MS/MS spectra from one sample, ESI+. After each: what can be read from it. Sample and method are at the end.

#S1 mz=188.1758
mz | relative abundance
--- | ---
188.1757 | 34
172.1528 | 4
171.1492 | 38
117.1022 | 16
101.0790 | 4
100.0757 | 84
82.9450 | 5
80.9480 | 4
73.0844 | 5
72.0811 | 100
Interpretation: Neutral formula C9H21N3O ([M+H]+); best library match N1-Acetylspermidine, SMILES CC(=O)NCCCNCCCCN. Retention 0.3 min.
Peak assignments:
  188.1757 = C9H22N3O+ precursor
  171.1492 = C9H19N2O+
  117.1022 = C5H13N2O+ (*NCCCNC(C)=O)
  100.0757 = C5H10NO+ (*CCCNC(C)=O)
  72.0811 = C4H10N+ (*CCCCN)

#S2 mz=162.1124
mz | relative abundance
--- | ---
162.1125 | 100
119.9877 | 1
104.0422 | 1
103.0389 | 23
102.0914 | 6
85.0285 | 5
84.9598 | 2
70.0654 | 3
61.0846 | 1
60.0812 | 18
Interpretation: The ion is C7H16NO3+. Retention 0.3 min.
Peak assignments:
  162.1125 = C7H16NO3+ precursor
  103.0389 = C4H7O3+
  102.0914 = C5H12NO+
  85.0285 = C4H5O2+
  70.0654 = C4H8N+
  60.0812 = C3H10N+

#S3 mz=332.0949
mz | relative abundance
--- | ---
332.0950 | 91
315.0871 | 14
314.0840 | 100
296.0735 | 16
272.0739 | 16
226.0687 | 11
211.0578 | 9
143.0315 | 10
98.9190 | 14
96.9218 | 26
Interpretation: Tentative: N-acetylneuraminate (C11H19NO9, [M+Na]+), CC(O)=NC1C(O)CC(O)(C(=O)O)OC1C(O)C(O)CO, or a close isomer. Class: Organooxygen compounds. Retention 0.3 min.
Peak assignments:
  332.0950 = C11H19NNaO9+ precursor
  314.0840 = C11H17NNaO8+
  272.0739 = C9H15NNaO7+
  226.0687 = C8H13NNaO5+
  211.0578 = C8H12NaO5+
  143.0315 = C4H8NaO4+

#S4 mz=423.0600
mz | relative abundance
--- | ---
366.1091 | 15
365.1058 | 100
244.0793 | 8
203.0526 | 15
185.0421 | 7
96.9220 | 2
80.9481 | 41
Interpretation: Unknown. Retention 0.3 min.

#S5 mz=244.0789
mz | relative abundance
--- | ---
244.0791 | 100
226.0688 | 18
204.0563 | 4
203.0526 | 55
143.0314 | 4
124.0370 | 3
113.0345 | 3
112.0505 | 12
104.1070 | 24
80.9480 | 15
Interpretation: C8H15NNaO6+; most likely C8H15NO6 as [M+Na]+. No structure assigned. Likely class: Organooxygen compounds. Retention 0.3 min.
Peak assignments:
  244.0791 = C8H15NNaO6+ precursor
  226.0688 = C8H13NNaO5+
  203.0526 = C6H12NaO6+
  143.0314 = C4H8NaO4+
  124.0370 = C4H7NNaO2+
  104.1070 = C5H14NO+
Possible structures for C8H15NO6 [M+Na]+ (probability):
  0.06 N-acetylglucosamine, CC(=O)NC1C(O)OC(CO)C(O)C1O
  0.05 N#CCC(O)C(O)C(O)C(O)C(O)CO (in silico)
  0.04 N-Acetyl-D-Mannosamine, CC(=O)NC(C=O)C(O)C(O)C(O)CO
  0.03 2-ethanimidoyl-6-(hydroxymethyl)oxane-2,3,4,5-tetrol, CC(=N)C1(O)OC(CO)C(O)C(O)C1O
  0.82 something else

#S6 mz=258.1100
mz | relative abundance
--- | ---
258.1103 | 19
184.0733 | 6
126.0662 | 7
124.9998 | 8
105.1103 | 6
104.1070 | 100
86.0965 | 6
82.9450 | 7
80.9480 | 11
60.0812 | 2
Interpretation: [M]+, C8H21NO6P, C[N+](C)(C)CCOP(=O)(O)OCC(O)CO, Glycero-3-phosphocholine [level 2]. (Lipids and lipid-like molecules > Glycerophospholipids). Retention 0.3 min.
Peak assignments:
  258.1103 = C8H21NO6P+ precursor
  184.0733 = C5H15NO4P+
  124.9998 = C2H6O4P+
  104.1070 = C5H14NO+
  86.0965 = C5H12N+
  60.0812 = C3H10N+

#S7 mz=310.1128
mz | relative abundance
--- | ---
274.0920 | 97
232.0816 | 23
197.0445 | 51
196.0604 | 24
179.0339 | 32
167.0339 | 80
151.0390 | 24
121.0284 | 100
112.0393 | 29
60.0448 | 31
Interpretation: Neutral formula C11H19NO9 ([M+H]+); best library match N-acetylneuraminate, SMILES C(O)C(O)C(O)C1OC(O)(C(=O)O)CC(O)C1N=C(C)O. The isomer Aceneuramic acid (CC(=O)NC(C(O)CC(=O)C(=O)O)C(O)C(O)C(O)CO) fits about as well. Retention 0.3 min.
Peak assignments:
  274.0920 = C11H16NO7+
  232.0816 = C9H14NO6+
  197.0445 = C9H9O5+
  196.0604 = C9H10NO4+
  179.0339 = C9H7O4+
  167.0339 = C8H7O4+
  151.0390 = C8H7O3+
  121.0284 = C7H5O2+
  112.0393 = C5H6NO2+
  60.0448 = C2H6NO+

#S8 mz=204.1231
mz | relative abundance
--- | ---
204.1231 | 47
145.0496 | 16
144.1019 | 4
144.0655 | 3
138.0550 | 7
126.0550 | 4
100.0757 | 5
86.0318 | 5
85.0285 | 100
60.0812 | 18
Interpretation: Level 2: Acetylcarnitine | C9H18NO4 | [M]+ | CC(=O)OC(CC(=O)O)C[N+](C)(C)C Shorthand CAR 2:0. Retention 0.3 min.
Peak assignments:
  204.1231 = C9H18NO4+ precursor
  145.0496 = C6H9O4+ (*CC(CC(=O)O)OC(C)=O)
  144.1019 = C7H14NO2+
  85.0285 = C4H5O2+ acylcarnitine marker
  60.0812 = C3H10N+ protonated trimethylamine

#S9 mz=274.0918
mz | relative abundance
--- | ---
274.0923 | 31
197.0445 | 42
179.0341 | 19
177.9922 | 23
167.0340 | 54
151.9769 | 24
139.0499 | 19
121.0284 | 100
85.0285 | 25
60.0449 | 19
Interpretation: The ion is C11H16NO7+. Retention 0.3 min.
Peak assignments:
  274.0923 = C11H16NO7+ precursor
  197.0445 = C9H9O5+
  179.0341 = C9H7O4+
  167.0340 = C8H7O4+
  121.0284 = C7H5O2+
  85.0285 = C4H5O2+
  60.0449 = C2H6NO+

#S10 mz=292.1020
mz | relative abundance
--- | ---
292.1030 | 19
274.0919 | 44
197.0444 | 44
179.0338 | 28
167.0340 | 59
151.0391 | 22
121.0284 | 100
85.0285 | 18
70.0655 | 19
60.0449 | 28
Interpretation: The ion is C11H18NO8+. Retention 0.3 min.
Peak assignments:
  292.1030 = C11H18NO8+ precursor
  274.0919 = C11H16NO7+
  197.0444 = C9H9O5+
  179.0338 = C9H7O4+
  167.0340 = C8H7O4+
  151.0391 = C8H7O3+
  121.0284 = C7H5O2+
  85.0285 = C4H5O2+
  70.0655 = C4H8N+
  60.0449 = C2H6NO+

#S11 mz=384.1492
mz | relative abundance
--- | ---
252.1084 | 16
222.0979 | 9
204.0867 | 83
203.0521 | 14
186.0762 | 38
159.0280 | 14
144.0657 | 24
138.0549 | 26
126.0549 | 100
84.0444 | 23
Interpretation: [M+H]+ of C14H25NO11: Gal.beta.1-4GlcNAc, CC(=O)NC1C(O)OC(CO)C(OC2OC(CO)C(O)C(O)C2O)C1O, or an isomer much like it. Likely class: Organooxygen compounds. Retention 0.4 min.
Peak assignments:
  252.1084 = C9H18NO7+
  222.0979 = C8H16NO6+
  204.0867 = C8H14NO5+
  186.0762 = C8H12NO4+
  159.0280 = C6H7O5+
  144.0657 = C6H10NO3+
  138.0549 = C7H8NO2+
  126.0549 = C6H8NO2+
  84.0444 = C4H6NO+
Possible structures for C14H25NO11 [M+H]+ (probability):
  0.26 Gal.beta.1-4GlcNAc, CC(=O)NC1C(O)OC(CO)C(OC2OC(CO)C(O)C(O)C2O)C1O
  0.14 Glycan Lacto-N-biose, CC(=O)NC1C(O)OC(CO)C(O)C1OC1OC(CO)C(O)C(O)C1O
  0.07 beta-Galp-(1->6)-GlcNAcp, CC(=O)NC1C(O)OC(COC2OC(CO)C(O)C(O)C2O)C(O)C1O
  0.03 beta-GalpNAc-(1->2)-Galp, CC(=O)NC1C(OC2C(O)OC(CO)C(O)C2O)OC(CO)C(O)C1O
  0.50 something else

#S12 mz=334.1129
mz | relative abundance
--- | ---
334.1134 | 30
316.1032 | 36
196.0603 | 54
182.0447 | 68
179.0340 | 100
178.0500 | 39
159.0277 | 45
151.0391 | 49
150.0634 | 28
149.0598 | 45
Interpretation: Best ion formula, uncertain: C13H20NO9+. Retention 0.4 min.
Peak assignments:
  334.1134 = C13H20NO9+ precursor
  316.1032 = C13H18NO8+
  196.0603 = C9H10NO4+
  182.0447 = C8H8NO4+
  179.0340 = C9H7O4+
  178.0500 = C9H8NO3+
  159.0277 = C6H7O5+
  151.0391 = C8H7O3+
  149.0598 = C9H9O2+

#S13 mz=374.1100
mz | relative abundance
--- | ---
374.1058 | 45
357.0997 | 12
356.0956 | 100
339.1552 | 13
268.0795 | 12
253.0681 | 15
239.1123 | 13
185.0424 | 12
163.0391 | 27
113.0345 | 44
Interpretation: No annotation. Retention 0.4 min.

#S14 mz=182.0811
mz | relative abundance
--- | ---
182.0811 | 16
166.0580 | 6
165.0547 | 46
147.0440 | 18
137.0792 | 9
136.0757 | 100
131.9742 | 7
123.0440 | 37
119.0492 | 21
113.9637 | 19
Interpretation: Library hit: Tyrosine; C9H11NO3; [M+H]+; O=C(O)C(N)Cc1ccc(O)cc1. (Carboxylic acids and derivatives). Retention 0.4 min.
Peak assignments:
  182.0811 = C9H12NO3+ precursor
  165.0547 = C9H9O3+
  147.0440 = C9H7O2+
  136.0757 = C8H10NO+
  123.0440 = C7H7O2+
  119.0492 = C8H7O+

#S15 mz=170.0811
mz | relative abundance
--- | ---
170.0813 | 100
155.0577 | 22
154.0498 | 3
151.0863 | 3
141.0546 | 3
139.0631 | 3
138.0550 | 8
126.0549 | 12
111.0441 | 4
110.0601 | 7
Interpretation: The ion is C8H12NO3+. Retention 0.4 min.
Peak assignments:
  170.0813 = C8H12NO3+ precursor
  155.0577 = C7H9NO3+•
  154.0498 = C7H8NO3+
  141.0546 = C7H9O3+
  139.0631 = C7H9NO2+•
  138.0550 = C7H8NO2+
  126.0549 = C6H8NO2+
  111.0441 = C6H7O2+
  110.0601 = C6H8NO+

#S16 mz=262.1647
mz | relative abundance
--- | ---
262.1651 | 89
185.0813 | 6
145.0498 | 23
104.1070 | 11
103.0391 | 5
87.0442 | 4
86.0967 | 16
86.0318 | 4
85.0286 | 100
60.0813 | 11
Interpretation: [M+H]+ of CAR 5:0;O, C12H23NO5 (rule-based lipid annotation). Retention 0.4 min.
Peak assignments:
  262.1651 = C12H24NO5+ precursor
  185.0813 = C9H13O4+
  145.0498 = C6H9O4+
  104.1070 = C5H14NO+
  103.0391 = C4H7O3+
  87.0442 = C4H7O2+
  86.0967 = C5H12N+
  85.0286 = C4H5O2+
  60.0813 = C3H10N+

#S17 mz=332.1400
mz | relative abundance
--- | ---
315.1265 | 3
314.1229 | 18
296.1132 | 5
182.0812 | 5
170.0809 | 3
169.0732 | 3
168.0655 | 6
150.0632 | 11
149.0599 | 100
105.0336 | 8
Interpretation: No annotation. Retention 0.5 min.

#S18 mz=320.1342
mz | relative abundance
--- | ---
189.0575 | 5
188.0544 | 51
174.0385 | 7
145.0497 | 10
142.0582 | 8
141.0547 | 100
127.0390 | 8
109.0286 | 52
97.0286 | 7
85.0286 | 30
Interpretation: The ion is C13H22NO8+. Likely class: Organooxygen compounds. Retention 0.5 min.
Peak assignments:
  188.0544 = C7H10NO5+
  145.0497 = C6H9O4+
  141.0547 = C7H9O3+
  127.0390 = C6H7O3+
  109.0286 = C6H5O2+
  97.0286 = C5H5O2+
  85.0286 = C4H5O2+

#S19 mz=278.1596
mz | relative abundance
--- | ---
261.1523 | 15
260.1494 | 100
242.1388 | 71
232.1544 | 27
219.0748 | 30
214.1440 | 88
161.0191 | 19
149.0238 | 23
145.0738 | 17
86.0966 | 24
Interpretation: C12H24NO6+; most likely C12H23NO6 as [M+H]+. No structure assigned. Retention 0.5 min.
Peak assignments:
  260.1494 = C12H22NO5+
  242.1388 = C12H20NO4+
  232.1544 = C11H22NO4+
  214.1440 = C11H20NO3+
  149.0238 = C8H5O3+
  86.0966 = C5H12N+

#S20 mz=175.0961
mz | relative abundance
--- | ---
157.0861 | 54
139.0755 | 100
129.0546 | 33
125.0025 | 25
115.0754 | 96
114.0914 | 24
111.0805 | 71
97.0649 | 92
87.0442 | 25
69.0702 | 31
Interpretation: The ion is C8H15O4+. Retention 0.5 min.
Peak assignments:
  157.0861 = C8H13O3+
  139.0755 = C8H11O2+
  129.0546 = C6H9O3+
  115.0754 = C6H11O2+
  111.0805 = C7H11O+
  97.0649 = C6H9O+
  87.0442 = C4H7O2+
  69.0702 = C5H9+

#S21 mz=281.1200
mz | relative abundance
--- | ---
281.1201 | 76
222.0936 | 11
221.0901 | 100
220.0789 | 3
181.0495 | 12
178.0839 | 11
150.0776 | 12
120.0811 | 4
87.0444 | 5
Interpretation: Unassigned. Retention 0.5 min.

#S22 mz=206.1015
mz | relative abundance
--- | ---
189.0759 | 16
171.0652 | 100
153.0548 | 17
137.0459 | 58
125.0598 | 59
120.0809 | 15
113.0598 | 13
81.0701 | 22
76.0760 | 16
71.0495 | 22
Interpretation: C8H16NO5+; most likely C8H12O5 as [M+NH4]+. No structure assigned. Retention 0.6 min.
Peak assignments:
  189.0759 = C8H13O5+
  171.0652 = C8H11O4+
  153.0548 = C8H9O3+
  125.0598 = C7H9O2+
  113.0598 = C6H9O2+
  81.0701 = C6H9+
  71.0495 = C4H7O+

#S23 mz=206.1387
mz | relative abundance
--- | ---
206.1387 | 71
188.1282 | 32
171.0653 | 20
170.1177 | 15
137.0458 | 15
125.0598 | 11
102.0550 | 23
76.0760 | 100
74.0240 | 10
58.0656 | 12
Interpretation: Formula C9H19NO4, ion [M+H]+. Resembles Dexpanthenol (CC(C)(CO)C(O)C(=O)NCCCO) but not peak for peak; possibly an isomer. Retention 0.6 min.
Peak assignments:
  206.1387 = C9H20NO4+ precursor
  188.1282 = C9H18NO3+
  170.1177 = C9H16NO2+
  102.0550 = C4H8NO2+
  76.0760 = C3H10NO+
  74.0240 = C2H4NO2+
  58.0656 = C3H8N+

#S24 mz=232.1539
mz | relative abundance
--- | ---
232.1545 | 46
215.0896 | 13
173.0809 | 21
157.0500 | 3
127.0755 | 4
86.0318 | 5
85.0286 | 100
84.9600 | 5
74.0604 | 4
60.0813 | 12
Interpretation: acylcarnitine; CAR 4:0; C11H21NO4; [M+H]+. Retention 0.6 min.
Peak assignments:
  232.1545 = C11H22NO4+ precursor
  173.0809 = C8H13O4+
  127.0755 = C7H11O2+
  85.0286 = C4H5O2+
  74.0604 = C3H8NO+
  60.0813 = C3H10N+

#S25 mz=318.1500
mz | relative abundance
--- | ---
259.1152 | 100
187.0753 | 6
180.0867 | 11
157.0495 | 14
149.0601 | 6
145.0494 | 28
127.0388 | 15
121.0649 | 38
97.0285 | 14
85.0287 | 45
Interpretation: No confident match or formula. Retention 0.6 min.

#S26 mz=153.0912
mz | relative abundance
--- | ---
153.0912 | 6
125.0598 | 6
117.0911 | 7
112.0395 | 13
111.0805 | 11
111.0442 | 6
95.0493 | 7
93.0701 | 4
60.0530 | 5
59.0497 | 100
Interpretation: The ion is C9H13O2+. Retention 0.7 min.
Peak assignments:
  153.0912 = C9H13O2+ precursor
  125.0598 = C7H9O2+
  111.0805 = C7H11O+
  111.0442 = C6H7O2+
  95.0493 = C6H7O+
  93.0701 = C7H9+
  59.0497 = C3H7O+

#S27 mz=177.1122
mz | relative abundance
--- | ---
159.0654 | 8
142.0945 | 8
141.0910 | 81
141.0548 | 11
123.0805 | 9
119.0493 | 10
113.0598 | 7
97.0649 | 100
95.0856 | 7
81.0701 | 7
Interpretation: C8H17O4+; most likely C8H16O4 as [M+H]+. No structure assigned. Retention 0.7 min.
Peak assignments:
  141.0910 = C8H13O2+
  123.0805 = C8H11O+
  113.0598 = C6H9O2+
  97.0649 = C6H9O+
  95.0856 = C7H11+
  81.0701 = C6H9+
Possible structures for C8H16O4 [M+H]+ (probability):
  0.18 CC(O)C1(O)CCC(O)OC1C (in silico)
  0.04 2,3-Dihydropyrenophorolic acid, CC(O)CCC(O)CCC(=O)O
  0.78 something else

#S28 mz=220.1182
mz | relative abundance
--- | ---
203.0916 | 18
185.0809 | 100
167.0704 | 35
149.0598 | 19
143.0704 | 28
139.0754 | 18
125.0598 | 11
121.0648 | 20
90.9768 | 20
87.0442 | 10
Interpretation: C9H18NO5+; most likely C9H14O5 as [M+NH4]+. No structure assigned. Retention 0.8 min.
Peak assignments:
  203.0916 = C9H15O5+
  185.0809 = C9H13O4+
  167.0704 = C9H11O3+
  149.0598 = C9H9O2+
  143.0704 = C7H11O3+
  139.0754 = C8H11O2+
  125.0598 = C7H9O2+
  121.0648 = C8H9O+
  87.0442 = C4H7O2+
Possible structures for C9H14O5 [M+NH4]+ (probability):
  0.04 3-hydroxy-4-(6-oxooxan-2-yl)butanoic acid, O=C(O)CC(O)CC1CCCC(=O)O1
  0.04 4-oxononanedioic acid, O=C(O)CCCCC(=O)CCC(=O)O
  0.03 O=C(O)CCC1CCC(CC(=O)O)O1 (in silico)
  0.89 something else

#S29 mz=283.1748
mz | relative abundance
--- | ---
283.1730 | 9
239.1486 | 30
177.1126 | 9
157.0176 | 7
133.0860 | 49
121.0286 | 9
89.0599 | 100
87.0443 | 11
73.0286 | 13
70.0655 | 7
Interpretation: The ion is C12H27O7+. Likely class: Organooxygen compounds. Possibly formed in the source. Retention 0.8 min.
Peak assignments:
  283.1730 = C12H27O7+ precursor
  239.1486 = C10H23O6+
  177.1126 = C8H17O4+
  133.0860 = C6H13O3+
  121.0286 = C7H5O2+
  89.0599 = C4H9O2+
  87.0443 = C4H7O2+
  73.0286 = C3H5O2+

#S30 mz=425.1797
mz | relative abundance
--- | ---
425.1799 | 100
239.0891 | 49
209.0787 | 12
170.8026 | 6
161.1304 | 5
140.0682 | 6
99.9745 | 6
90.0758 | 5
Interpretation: No annotation. Retention 0.8 min.

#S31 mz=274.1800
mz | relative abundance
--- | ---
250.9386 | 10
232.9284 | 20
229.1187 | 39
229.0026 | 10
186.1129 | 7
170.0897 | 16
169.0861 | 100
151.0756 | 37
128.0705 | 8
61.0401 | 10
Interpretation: Unknown. Retention 0.8 min.

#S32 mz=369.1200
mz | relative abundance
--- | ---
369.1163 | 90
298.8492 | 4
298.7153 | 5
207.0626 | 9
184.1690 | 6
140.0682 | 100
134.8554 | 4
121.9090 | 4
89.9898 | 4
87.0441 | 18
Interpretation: Unknown. Retention 0.8 min.

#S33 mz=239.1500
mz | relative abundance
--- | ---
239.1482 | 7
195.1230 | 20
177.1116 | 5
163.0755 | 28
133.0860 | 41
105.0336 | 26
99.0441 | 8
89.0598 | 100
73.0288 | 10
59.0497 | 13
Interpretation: The ion is C10H23O6+. Likely class: Organooxygen compounds. Possibly formed in the source. Retention 0.9 min.
Peak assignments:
  239.1482 = C10H23O6+ precursor
  195.1230 = C8H19O5+
  177.1116 = C8H17O4+
  133.0860 = C6H13O3+
  105.0336 = C7H5O+
  99.0441 = C5H7O2+
  89.0598 = C4H9O2+
  73.0288 = C3H5O2+
  59.0497 = C3H7O+

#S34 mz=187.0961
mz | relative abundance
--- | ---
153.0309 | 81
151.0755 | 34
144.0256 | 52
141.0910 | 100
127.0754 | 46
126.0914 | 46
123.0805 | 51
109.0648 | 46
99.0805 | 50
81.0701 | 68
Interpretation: C9H15O4+; most likely C9H14O4 as [M+H]+. No structure assigned. Retention 0.9 min.
Peak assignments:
  151.0755 = C9H11O2+
  141.0910 = C8H13O2+
  127.0754 = C7H11O2+
  123.0805 = C8H11O+
  109.0648 = C7H9O+
  99.0805 = C6H11O+
  81.0701 = C6H9+

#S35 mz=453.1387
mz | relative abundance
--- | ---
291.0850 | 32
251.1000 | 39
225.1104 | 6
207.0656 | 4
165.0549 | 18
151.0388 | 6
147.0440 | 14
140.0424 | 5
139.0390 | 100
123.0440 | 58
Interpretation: C21H25O11+; most likely C21H24O11 as [M+H]+. No structure assigned. Retention 0.9 min.
Peak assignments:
  291.0850 = C15H15O6+
  207.0656 = C11H11O4+
  165.0549 = C9H9O3+
  151.0388 = C8H7O3+
  147.0440 = C9H7O2+
  139.0390 = C7H7O3+
  123.0440 = C7H7O2+
Possible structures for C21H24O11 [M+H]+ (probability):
  0.50 Catechin 7-O-glucopyranoside, OCC1OC(Oc2cc(O)c3c(c2)OC(c2ccc(O)c(O)c2)C(O)C3)C(O)C(O)C1O
  0.17 Catechin-5-O-glucoside, OCC1OC(Oc2cc(O)cc3c2CC(O)C(c2ccc(O)c(O)c2)O3)C(O)C(O)C1O
  0.07 Catechin 4'-O-glucopyranoside, OCC1OC(Oc2ccc(C3Oc4cc(O)cc(O)c4CC3O)cc2O)C(O)C(O)C1O
  0.05 Catechin 3'-glucoside, OCC1OC(Oc2cc(C3Oc4cc(O)cc(O)c4CC3O)ccc2O)C(O)C(O)C1O
  0.21 something else

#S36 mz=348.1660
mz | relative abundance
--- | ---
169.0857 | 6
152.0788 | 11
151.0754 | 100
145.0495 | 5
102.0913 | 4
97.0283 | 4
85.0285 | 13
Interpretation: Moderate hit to Homovanillyl alcohol 4-O-glucoside, COc1cc(CCO)ccc1OC1OC(CO)C(O)C(O)C1O; C15H22O8 as [M+NH4]+. The formula is firmer than the structure. Belongs to Organic oxygen compounds > Organooxygen compounds. Retention 1.0 min.
Peak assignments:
  169.0857 = C9H13O3+
  151.0754 = C9H11O2+
  145.0495 = C6H9O4+
  85.0285 = C4H5O2+

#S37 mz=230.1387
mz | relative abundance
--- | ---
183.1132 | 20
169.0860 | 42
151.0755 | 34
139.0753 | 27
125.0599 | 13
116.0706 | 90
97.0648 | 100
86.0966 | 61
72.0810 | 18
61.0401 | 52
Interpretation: The ion is C11H20NO4+. Retention 1.0 min.
Peak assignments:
  169.0860 = C9H13O3+
  151.0755 = C9H11O2+
  139.0753 = C8H11O2+
  125.0599 = C7H9O2+
  97.0648 = C6H9O+

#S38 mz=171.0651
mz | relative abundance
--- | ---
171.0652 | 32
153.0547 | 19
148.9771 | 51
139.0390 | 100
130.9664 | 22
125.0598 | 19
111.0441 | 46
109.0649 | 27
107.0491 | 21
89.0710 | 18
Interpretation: C8H11O4+; most likely C8H10O4 as [M+H]+. No structure assigned. Retention 1.0 min.
Peak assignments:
  171.0652 = C8H11O4+ precursor
  153.0547 = C8H9O3+
  139.0390 = C7H7O3+
  125.0598 = C7H9O2+
  111.0441 = C6H7O2+
  109.0649 = C7H9O+
  107.0491 = C7H7O+

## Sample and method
Organism or sample type: Homo sapiens
Instrument: Q Exactive
Sample: material: oral cavity swab; extract: ethanol-water (9:1); method: C18 reverse phase, positive ESI, Q Exactive; time: day 8
